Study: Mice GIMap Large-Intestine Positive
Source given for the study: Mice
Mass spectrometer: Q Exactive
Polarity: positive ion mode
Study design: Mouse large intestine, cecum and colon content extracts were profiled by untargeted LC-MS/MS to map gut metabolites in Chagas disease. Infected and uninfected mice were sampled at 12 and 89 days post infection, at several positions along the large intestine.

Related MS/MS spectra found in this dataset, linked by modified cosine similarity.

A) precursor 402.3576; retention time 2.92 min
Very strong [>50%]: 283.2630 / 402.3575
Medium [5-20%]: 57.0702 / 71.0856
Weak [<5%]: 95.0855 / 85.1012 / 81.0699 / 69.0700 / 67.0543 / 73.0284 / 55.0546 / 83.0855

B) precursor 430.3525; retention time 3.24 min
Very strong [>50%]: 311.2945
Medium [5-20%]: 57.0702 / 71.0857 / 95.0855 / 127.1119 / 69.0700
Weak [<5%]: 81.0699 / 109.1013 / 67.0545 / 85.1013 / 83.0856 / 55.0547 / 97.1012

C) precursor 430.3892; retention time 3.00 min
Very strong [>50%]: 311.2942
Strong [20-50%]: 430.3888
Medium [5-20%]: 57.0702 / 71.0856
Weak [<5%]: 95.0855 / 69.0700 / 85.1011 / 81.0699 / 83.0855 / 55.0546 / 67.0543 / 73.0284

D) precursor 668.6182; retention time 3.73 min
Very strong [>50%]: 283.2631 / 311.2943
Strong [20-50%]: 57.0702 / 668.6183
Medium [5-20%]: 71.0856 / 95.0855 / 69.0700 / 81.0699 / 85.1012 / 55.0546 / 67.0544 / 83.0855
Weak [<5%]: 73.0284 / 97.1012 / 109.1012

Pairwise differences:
D - C: 238.2290 (+C16H30O)
D - B: 238.2657 (+C17H34)
C - A: 28.0316 (+C2H4)

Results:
D: Fragment formulas: 311.2943 C20H39O2+, 283.2631 C18H35O2+, 71.0856 C5H11+, 57.0702 C4H9+. Best ion formula, uncertain: C41H82NO5+.
C: Composition C25H52NO4+; not identified further. Class: Fatty Acyls.
B: Fragment formulas: 311.2945 C20H39O2+, 71.0857 C5H11+, 57.0702 C4H9+. Precursor ion composition C24H48NO5+; no structure assigned.
A: Peaks explained: 283.2630 C18H35O2+, 71.0856 C5H11+, 57.0702 C4H9+. Composition C23H48NO4+; not identified further.
